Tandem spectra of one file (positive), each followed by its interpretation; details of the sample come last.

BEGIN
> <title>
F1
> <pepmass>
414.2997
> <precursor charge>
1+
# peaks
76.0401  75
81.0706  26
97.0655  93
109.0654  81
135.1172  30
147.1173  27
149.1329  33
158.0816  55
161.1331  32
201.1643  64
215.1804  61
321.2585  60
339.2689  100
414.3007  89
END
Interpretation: Ion formula C26H40NO3+; adduct and structure open. tR 13.8 min.
Peak assignments: 414.3007 C26H40NO3+ precursor; 339.2689 C24H35O+ loss of C2H5NO2; 321.2585 C24H33+ loss of C2H7NO3; 215.1804 C16H23+ loss of C10H17NO3; 201.1643 C15H21+; 161.1331 C12H17+; 158.0816 C7H12NO3+; 149.1329 C11H17+; 147.1173 C11H15+; 135.1172 C10H15+; 109.0654 C7H9O+; 97.0655 C6H9O+; 81.0706 C6H9+; 76.0401 C2H6NO2+

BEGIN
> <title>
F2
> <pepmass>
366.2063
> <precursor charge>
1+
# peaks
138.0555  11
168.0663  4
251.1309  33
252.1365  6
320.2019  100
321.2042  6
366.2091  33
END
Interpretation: Likely formula C23H27NO3 ([M+H]+, ion C23H28NO3+). tR 13.8 min.
Peak assignments: 366.2091 C23H28NO3+ precursor; 320.2019 C22H26NO+ loss of CH2O2; 251.1309 C17H17NO+•; 168.0663 C8H10NO3+ loss of C15H18; 138.0555 C7H8NO2+

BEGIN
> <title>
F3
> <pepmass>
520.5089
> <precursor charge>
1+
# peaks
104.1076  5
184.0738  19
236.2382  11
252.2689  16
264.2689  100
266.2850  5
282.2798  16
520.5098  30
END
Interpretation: Ion formula C34H66NO2+; adduct and structure open. Likely class: Sphingolipids. tR 13.8 min.
Peak assignments: 520.5098 C34H66NO2+ precursor; 282.2798 C18H36NO+; 266.2850 C18H36N+; 264.2689 C18H34N+; 252.2689 C17H34N+; 236.2382 C16H30N+; 104.1076 C5H14NO+

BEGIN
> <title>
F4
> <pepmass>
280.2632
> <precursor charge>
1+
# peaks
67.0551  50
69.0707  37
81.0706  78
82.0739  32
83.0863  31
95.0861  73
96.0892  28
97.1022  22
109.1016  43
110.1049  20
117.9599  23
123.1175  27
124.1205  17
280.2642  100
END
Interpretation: Ion formula C18H34NO+; adduct and structure open. Likely class: Fatty Acyls. tR 13.8 min.
Peak assignments: 280.2642 C18H34NO+ precursor; 123.1175 C9H15+ loss of C9H19NO; 109.1016 C8H13+ loss of C10H21NO; 97.1022 C7H13+ loss of C11H21NO; 95.0861 C7H11+ loss of C11H23NO; 83.0863 C6H11+ loss of C12H23NO; 81.0706 C6H9+ loss of C12H25NO; 69.0707 C5H9+; 67.0551 C5H7+

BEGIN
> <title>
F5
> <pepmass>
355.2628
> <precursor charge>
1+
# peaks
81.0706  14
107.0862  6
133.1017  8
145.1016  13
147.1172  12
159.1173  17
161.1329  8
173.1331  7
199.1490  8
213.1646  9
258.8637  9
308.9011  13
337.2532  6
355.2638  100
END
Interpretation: Ion formula C24H35O2+; adduct and structure open. tR 13.8 min.
Peak assignments: 355.2638 C24H35O2+ precursor; 337.2532 C24H33O+ loss of H2O; 213.1646 C16H21+ loss of C8H14O2; 199.1490 C15H19+ loss of C9H16O2; 173.1331 C13H17+ loss of C11H18O2; 161.1329 C12H17+ loss of C12H18O2; 159.1173 C12H15+ loss of C12H20O2; 147.1172 C11H15+; 145.1016 C11H13+; 133.1017 C10H13+; 107.0862 C8H11+; 81.0706 C6H9+

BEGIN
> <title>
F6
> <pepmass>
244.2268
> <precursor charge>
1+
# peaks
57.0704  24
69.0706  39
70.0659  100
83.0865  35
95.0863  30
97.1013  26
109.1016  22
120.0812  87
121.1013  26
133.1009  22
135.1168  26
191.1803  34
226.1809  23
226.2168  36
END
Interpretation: Ion formula C14H30NO2+; adduct and structure open. tR 13.8 min.
Peak assignments: 226.2168 C14H28NO+ loss of H2O; 191.1803 C14H23+ loss of 2 H2O + NH3; 133.1009 C10H13+ loss of C4H17NO2; 121.1013 C9H13+ loss of C5H17NO2; 109.1016 C8H13+ loss of C6H17NO2; 97.1013 C7H13+ loss of C7H17NO2; 95.0863 C7H11+ loss of C7H19NO2; 83.0865 C6H11+ loss of C8H19NO2; 69.0706 C5H9+ loss of C9H21NO2; 57.0704 C4H9+ loss of C10H21NO2

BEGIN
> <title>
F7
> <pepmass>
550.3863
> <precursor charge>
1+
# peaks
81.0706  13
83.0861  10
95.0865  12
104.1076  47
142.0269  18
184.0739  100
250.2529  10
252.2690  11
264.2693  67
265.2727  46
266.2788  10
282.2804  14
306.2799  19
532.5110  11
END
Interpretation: Level 3: LPC 20:1 | C28H56NO7P | [M+H]+. tR 13.8 min.
Peak assignments: 306.2799 C20H36NO+; 282.2804 C18H36NO+; 264.2693 C18H34N+; 252.2690 C17H34N+; 184.0739 C5H15NO4P+; 142.0269 C2H9NO4P+; 104.1076 C5H14NO+; 95.0865 C7H11+; 83.0861 C6H11+; 81.0706 C6H9+

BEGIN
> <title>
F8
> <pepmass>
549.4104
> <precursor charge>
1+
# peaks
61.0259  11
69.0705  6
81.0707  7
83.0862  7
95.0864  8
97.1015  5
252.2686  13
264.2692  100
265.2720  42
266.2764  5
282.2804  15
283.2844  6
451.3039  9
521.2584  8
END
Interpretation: Lipid HexCer 22:1;O2 (C28H53NO8, [M+NH4]+); chains and positions are not fixed. tR 13.8 min.
Peak assignments: 451.3039 C21H43N2O8+ loss of C7H14; 282.2804 C18H36NO+; 264.2692 C18H34N+; 97.1015 C7H13+; 95.0864 C7H11+; 83.0862 C6H11+; 81.0707 C6H9+; 69.0705 C5H9+

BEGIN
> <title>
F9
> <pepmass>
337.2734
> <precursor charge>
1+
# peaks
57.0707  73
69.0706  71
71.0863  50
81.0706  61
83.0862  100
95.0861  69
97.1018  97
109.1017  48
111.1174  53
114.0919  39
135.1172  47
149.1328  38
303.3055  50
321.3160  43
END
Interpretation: Ion formula C21H37O3+; adduct and structure open. May be an in-source fragment. tR 13.8 min.
Peak assignments: 149.1328 C11H17+ loss of C10H20O3; 135.1172 C10H15+; 111.1174 C8H15+; 109.1017 C8H13+; 97.1018 C7H13+; 95.0861 C7H11+; 83.0862 C6H11+; 81.0706 C6H9+; 71.0863 C5H11+; 69.0706 C5H9+; 57.0707 C4H9+

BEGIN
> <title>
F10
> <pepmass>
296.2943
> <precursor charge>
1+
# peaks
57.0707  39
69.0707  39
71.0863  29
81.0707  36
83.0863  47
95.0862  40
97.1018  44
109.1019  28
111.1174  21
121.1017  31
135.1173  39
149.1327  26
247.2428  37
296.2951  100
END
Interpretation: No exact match. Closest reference: FA 18:1 amide ([M+H]+ 282.2791), shifted by +14.0157 (+CH2). (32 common, 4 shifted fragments) Ion C19H38NO+, neutral C19H37NO. Reads as one more CH2 (methylated form or homolog). Treat the relationship as a lead only. tR 13.8 min.
Peak assignments: 296.2951 C19H38NO+ precursor; 247.2428 C18H31+ loss of CH7NO; 149.1327 C11H17+ loss of C8H21NO; 135.1173 C10H15+ loss of C9H23NO; 121.1017 C9H13+ loss of C10H25NO; 111.1174 C8H15+ loss of C11H23NO; 109.1019 C8H13+ loss of C11H25NO; 97.1018 C7H13+ loss of C12H25NO; 95.0862 C7H11+; 83.0863 C6H11+; 81.0707 C6H9+; 71.0863 C5H11+; 69.0707 C5H9+; 57.0707 C4H9+

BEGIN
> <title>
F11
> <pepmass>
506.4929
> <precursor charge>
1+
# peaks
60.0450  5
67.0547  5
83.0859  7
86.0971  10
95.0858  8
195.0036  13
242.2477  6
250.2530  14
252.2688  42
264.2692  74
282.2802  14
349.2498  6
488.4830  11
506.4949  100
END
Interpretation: Ion formula C33H64NO2+; adduct and structure open. tR 13.8 min.
Peak assignments: 506.4949 C33H64NO2+ precursor; 282.2802 C18H36NO+; 264.2692 C18H34N+; 252.2688 C17H34N+; 250.2530 C17H32N+; 95.0858 C7H11+; 86.0971 C5H12N+; 83.0859 C6H11+; 67.0547 C5H7+; 60.0450 C2H6NO+

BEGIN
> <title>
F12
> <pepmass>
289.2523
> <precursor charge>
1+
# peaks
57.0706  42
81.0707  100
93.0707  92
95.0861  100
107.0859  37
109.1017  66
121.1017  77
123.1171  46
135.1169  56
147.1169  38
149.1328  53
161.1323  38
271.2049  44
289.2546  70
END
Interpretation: Ion formula C20H33O+; adduct and structure open. tR 13.8 min.
Peak assignments: 289.2546 C20H33O+ precursor; 161.1323 C12H17+ loss of C8H16O; 149.1328 C11H17+ loss of C9H16O; 147.1169 C11H15+ loss of C9H18O; 135.1169 C10H15+ loss of C10H18O; 123.1171 C9H15+ loss of C11H18O; 121.1017 C9H13+ loss of C11H20O; 109.1017 C8H13+ loss of C12H20O; 107.0859 C8H11+ loss of C12H22O; 95.0861 C7H11+ loss of C13H22O; 93.0707 C7H9+ loss of C13H24O; 81.0707 C6H9+; 57.0706 C4H9+

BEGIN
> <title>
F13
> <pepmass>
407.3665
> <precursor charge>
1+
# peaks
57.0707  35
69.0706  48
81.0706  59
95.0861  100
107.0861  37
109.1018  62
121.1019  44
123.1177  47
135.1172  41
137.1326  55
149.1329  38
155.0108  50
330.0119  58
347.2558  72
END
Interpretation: Ion formula C30H47+; adduct and structure open. tR 13.8 min.
Peak assignments: 149.1329 C11H17+; 137.1326 C10H17+; 135.1172 C10H15+; 123.1177 C9H15+; 121.1019 C9H13+; 109.1018 C8H13+; 107.0861 C8H11+; 95.0861 C7H11+; 81.0706 C6H9+; 69.0706 C5H9+; 57.0707 C4H9+

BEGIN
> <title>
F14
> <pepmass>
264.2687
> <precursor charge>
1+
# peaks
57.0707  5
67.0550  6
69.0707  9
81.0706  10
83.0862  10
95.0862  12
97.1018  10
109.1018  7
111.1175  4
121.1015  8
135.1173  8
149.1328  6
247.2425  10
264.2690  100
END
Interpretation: Ion formula C18H34N+; adduct and structure open. tR 13.8 min.
Peak assignments: 264.2690 C18H34N+ precursor; 247.2425 C18H31+ loss of NH3; 149.1328 C11H17+ loss of C7H17N; 135.1173 C10H15+ loss of C8H19N; 121.1015 C9H13+ loss of C9H21N; 111.1175 C8H15+ loss of C10H19N; 109.1018 C8H13+ loss of C10H21N; 97.1018 C7H13+ loss of C11H21N; 95.0862 C7H11+ loss of C11H23N; 83.0862 C6H11+ loss of C12H23N; 81.0706 C6H9+ loss of C12H25N; 69.0707 C5H9+ loss of C13H25N; 67.0550 C5H7+ loss of C13H27N; 57.0707 C4H9+

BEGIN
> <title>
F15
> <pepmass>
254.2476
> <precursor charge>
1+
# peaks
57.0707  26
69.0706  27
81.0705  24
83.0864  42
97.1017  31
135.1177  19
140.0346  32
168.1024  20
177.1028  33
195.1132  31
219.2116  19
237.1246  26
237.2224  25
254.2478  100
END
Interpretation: Ion formula C16H32NO+; adduct and structure open. tR 13.8 min.
Peak assignments: 254.2478 C16H32NO+ precursor; 237.2224 C16H29O+ loss of NH3; 219.2116 C16H27+ loss of H2O + NH3; 135.1177 C10H15+ loss of C6H17NO; 97.1017 C7H13+ loss of C9H19NO; 83.0864 C6H11+ loss of C10H21NO; 81.0705 C6H9+ loss of C10H23NO; 69.0706 C5H9+ loss of C11H23NO; 57.0707 C4H9+ loss of C12H23NO

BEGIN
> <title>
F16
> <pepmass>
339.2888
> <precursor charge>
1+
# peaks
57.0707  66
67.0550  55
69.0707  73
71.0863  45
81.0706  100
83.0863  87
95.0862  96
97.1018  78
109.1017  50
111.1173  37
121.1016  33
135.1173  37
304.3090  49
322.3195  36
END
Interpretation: Ion formula C21H39O3+; adduct and structure open. tR 13.9 min.
Peak assignments: 135.1173 C10H15+; 121.1016 C9H13+; 111.1173 C8H15+; 109.1017 C8H13+; 97.1018 C7H13+; 95.0862 C7H11+; 83.0863 C6H11+; 81.0706 C6H9+; 71.0863 C5H11+; 69.0707 C5H9+; 67.0550 C5H7+; 57.0707 C4H9+

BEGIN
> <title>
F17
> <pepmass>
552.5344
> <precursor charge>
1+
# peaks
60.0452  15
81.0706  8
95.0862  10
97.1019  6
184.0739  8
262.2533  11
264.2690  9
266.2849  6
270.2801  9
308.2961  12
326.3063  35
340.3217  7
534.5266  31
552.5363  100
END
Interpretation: Ion formula C35H70NO3+; adduct and structure open. tR 13.9 min.
Peak assignments: 552.5363 C35H70NO3+ precursor; 534.5266 C35H68NO2+ loss of H2O; 340.3217 C21H42NO2+; 326.3063 C20H40NO2+; 308.2961 C20H38NO+; 270.2801 C17H36NO+; 266.2849 C18H36N+; 264.2690 C18H34N+; 262.2533 C18H32N+; 97.1019 C7H13+; 95.0862 C7H11+; 81.0706 C6H9+; 60.0452 C2H6NO+

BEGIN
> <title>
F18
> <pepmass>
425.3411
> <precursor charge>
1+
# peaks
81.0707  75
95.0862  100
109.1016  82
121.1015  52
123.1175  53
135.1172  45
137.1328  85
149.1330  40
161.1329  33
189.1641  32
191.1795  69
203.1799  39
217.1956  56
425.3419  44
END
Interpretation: Ion formula C29H45O2+; adduct and structure open. tR 13.9 min.
Peak assignments: 425.3419 C29H45O2+ precursor; 217.1956 C16H25+; 203.1799 C15H23+; 191.1795 C14H23+; 189.1641 C14H21+; 161.1329 C12H17+; 149.1330 C11H17+; 137.1328 C10H17+; 135.1172 C10H15+; 123.1175 C9H15+; 121.1015 C9H13+; 109.1016 C8H13+; 95.0862 C7H11+; 81.0707 C6H9+

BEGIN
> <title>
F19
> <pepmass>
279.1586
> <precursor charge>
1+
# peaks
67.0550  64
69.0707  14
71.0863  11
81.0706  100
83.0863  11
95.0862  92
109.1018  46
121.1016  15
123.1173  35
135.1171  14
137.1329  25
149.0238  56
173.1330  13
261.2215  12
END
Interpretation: Likely formula C16H22O4 ([M+H]+, ion C16H23O4+). tR 13.9 min.
Peak assignments: 173.1330 C13H17+ loss of C3H6O4; 149.0238 C8H5O3+ loss of C8H18O; 137.1329 C10H17+ loss of C6H6O4; 135.1171 C10H15+ loss of C6H8O4; 123.1173 C9H15+ loss of C7H8O4; 121.1016 C9H13+ loss of C7H10O4; 109.1018 C8H13+ loss of C8H10O4; 95.0862 C7H11+ loss of C9H12O4; 83.0863 C6H11+ loss of C10H12O4; 81.0706 C6H9+ loss of C10H14O4; 71.0863 C5H11+; 69.0707 C5H9+; 67.0550 C5H7+

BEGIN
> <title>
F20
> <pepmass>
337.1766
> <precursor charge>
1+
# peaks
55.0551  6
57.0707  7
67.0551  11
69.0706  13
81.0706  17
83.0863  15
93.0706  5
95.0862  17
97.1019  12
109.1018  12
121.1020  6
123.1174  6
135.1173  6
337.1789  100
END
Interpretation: Likely formula C20H26O3 ([M+Na]+, ion C20H26NaO3+). tR 13.9 min.
Peak assignments: 337.1789 C20H26NaO3+ precursor; 135.1173 C10H15+; 123.1174 C9H15+; 121.1020 C9H13+; 109.1018 C8H13+; 97.1019 C7H13+; 95.0862 C7H11+; 93.0706 C7H9+; 83.0863 C6H11+; 81.0706 C6H9+; 69.0706 C5H9+; 67.0551 C5H7+; 57.0707 C4H9+; 55.0551 C4H7+

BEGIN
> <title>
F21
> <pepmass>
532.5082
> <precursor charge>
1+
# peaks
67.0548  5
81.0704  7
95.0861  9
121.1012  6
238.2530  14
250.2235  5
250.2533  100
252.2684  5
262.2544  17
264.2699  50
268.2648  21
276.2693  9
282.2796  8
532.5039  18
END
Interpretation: Fragments are those of a ceramide. Mass fits Cer 35:2;O2, C35H67NO3, as [M+H-H2O]+. Only the total of carbons and double bonds is known. tR 13.9 min.
Peak assignments: 282.2796 C18H36NO+; 276.2693 C19H34N+; 268.2648 C17H34NO+; 264.2699 C18H34N+; 262.2544 C18H32N+; 250.2533 C17H32N+; 238.2530 C16H32N+; 121.1012 C9H13+; 95.0861 C7H11+; 81.0704 C6H9+; 67.0548 C5H7+

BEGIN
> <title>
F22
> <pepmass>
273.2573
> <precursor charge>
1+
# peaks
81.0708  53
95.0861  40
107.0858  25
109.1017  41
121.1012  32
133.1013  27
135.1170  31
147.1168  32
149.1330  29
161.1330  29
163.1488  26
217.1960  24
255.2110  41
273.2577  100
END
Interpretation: Ion formula C20H33+; adduct and structure open. tR 13.9 min.
Peak assignments: 273.2577 C20H33+ precursor; 217.1960 C16H25+ loss of C4H8; 163.1488 C12H19+ loss of C8H14; 161.1330 C12H17+ loss of C8H16; 149.1330 C11H17+ loss of C9H16; 147.1168 C11H15+ loss of C9H18; 135.1170 C10H15+ loss of C10H18; 133.1013 C10H13+ loss of C10H20; 121.1012 C9H13+ loss of C11H20; 109.1017 C8H13+ loss of C12H20; 107.0858 C8H11+ loss of C12H22; 95.0861 C7H11+ loss of C13H22; 81.0708 C6H9+ loss of C14H24

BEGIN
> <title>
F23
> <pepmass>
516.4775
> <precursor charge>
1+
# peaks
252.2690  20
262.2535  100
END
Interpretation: Ion formula probably C34H62NO2+. May be an in-source fragment. tR 13.9 min.
Peak assignments: 262.2535 C18H32N+; 252.2690 C17H34N+

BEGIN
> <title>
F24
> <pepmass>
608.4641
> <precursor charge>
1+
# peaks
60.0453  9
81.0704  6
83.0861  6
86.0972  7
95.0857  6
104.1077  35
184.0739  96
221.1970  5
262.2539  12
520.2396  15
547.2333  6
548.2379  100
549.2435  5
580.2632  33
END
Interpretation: Fragments are those of a lysophosphatidylcholine. Mass fits LPC 24:0, C32H66NO7P, as [M+H]+. tR 14.0 min.
Peak assignments: 262.2539 C18H32N+; 184.0739 C5H15NO4P+; 104.1077 C5H14NO+; 95.0857 C7H11+; 86.0972 C5H12N+; 83.0861 C6H11+; 81.0704 C6H9+; 60.0453 C2H6NO+

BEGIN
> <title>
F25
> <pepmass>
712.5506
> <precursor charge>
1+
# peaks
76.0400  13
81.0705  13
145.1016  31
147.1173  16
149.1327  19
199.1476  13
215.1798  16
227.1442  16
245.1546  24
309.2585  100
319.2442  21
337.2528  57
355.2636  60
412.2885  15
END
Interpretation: Likely formula C44H73NO6 ([M+H]+, ion C44H74NO6+). Likely class: Steroids and steroid derivatives. tR 14.0 min.
Chance of each structure for C44H73NO6 [M+H]+: CCCCCCCCC=CCCCCCCCC(=O)OC1CCC2(C)C(CCC3C2CC(=O)C2(C)C(C(C)CCC(=O)NCC(=O)O)CCC32)C1 (in silico), p=0.19; none of these, p=0.81
Peak assignments: 355.2636 C24H35O2+; 319.2442 C24H31+; 309.2585 C23H33+; 245.1546 C16H21O2+; 227.1442 C16H19O+; 215.1798 C16H23+; 149.1327 C11H17+; 147.1173 C11H15+; 145.1016 C11H13+; 81.0705 C6H9+; 76.0400 C2H6NO2+

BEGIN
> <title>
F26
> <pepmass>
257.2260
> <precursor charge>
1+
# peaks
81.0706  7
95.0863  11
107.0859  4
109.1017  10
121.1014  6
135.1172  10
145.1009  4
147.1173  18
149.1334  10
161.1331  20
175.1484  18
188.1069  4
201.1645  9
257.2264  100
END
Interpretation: Ion formula C19H29+; adduct and structure open. tR 14.0 min.
Chance of each structure: Androstane-3,17-diol, CC12CCC3C(CCC4CC(O)CCC43C)C1CCC2O as [M+H-2H2O]+, p=0.17; CC12CCCC1C1CC=C3CC(O)CCC3(C)C1CC2 as [M+H-H2O]+, p=0.09; CC12CCCC=C1CCC1C2CCC2(C)C(O)CCC12 as [M+H-H2O]+, p=0.09; none of these, p=0.65
Peak assignments: 257.2264 C19H29+ precursor; 201.1645 C15H21+ loss of C4H8; 175.1484 C13H19+ loss of C6H10; 161.1331 C12H17+ loss of C7H12; 149.1334 C11H17+ loss of C8H12; 147.1173 C11H15+ loss of C8H14; 145.1009 C11H13+ loss of C8H16; 135.1172 C10H15+ loss of C9H14; 121.1014 C9H13+ loss of C10H16; 109.1017 C8H13+ loss of C11H16; 107.0859 C8H11+ loss of C11H18; 95.0863 C7H11+ loss of C12H18; 81.0706 C6H9+ loss of C13H20

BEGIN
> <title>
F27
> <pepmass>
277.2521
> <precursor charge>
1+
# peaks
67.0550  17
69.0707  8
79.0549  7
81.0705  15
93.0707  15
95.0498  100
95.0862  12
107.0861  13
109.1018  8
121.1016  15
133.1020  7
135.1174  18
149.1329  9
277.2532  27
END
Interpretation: Ion formula C19H33O+; adduct and structure open. tR 14.0 min.
Peak assignments: 277.2532 C19H33O+ precursor; 149.1329 C11H17+ loss of C8H16O; 135.1174 C10H15+ loss of C9H18O; 133.1020 C10H13+ loss of C9H20O; 121.1016 C9H13+ loss of C10H20O; 109.1018 C8H13+ loss of C11H20O; 107.0861 C8H11+ loss of C11H22O; 95.0862 C7H11+ loss of C12H22O; 95.0498 C6H7O+ loss of C13H26; 93.0707 C7H9+ loss of C12H24O; 81.0705 C6H9+ loss of C13H24O; 79.0549 C6H7+ loss of C13H26O; 69.0707 C5H9+; 67.0550 C5H7+

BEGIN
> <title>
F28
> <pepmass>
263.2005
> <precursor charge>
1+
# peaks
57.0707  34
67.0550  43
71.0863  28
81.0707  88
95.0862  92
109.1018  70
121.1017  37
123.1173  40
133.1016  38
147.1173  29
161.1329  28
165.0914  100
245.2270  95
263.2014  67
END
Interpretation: Ion formula C17H27O2+; adduct and structure open. tR 14.0 min.
Peak assignments: 263.2014 C17H27O2+ precursor; 165.0914 C10H13O2+ loss of C7H14; 161.1329 C12H17+ loss of C5H10O2; 147.1173 C11H15+ loss of C6H12O2; 133.1016 C10H13+ loss of C7H14O2; 123.1173 C9H15+ loss of C8H12O2; 121.1017 C9H13+ loss of C8H14O2; 109.1018 C8H13+ loss of C9H14O2; 95.0862 C7H11+ loss of C10H16O2; 81.0707 C6H9+ loss of C11H18O2; 71.0863 C5H11+ loss of C12H16O2; 67.0550 C5H7+ loss of C12H20O2; 57.0707 C4H9+

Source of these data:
Source given for the study: cereal vinegar sediment (food)
Mass spectrometer: Q Exactive HF-X
Preparation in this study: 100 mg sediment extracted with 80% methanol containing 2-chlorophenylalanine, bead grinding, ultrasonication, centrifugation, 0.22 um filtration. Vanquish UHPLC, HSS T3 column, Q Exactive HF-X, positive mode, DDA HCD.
Study design: Untargeted LC-MS/MS profiling of the metabolite composition of cereal vinegar sediment, a precipitate from traditional grain vinegar. Runs are replicate extracts of the same sediment in positive mode; the hepatoprotective mouse study is not part of these runs.
Material: cereal vinegar sediment
Method: positive mode, HSS T3, Q Exactive HF-X
Extract: 80% methanol
Data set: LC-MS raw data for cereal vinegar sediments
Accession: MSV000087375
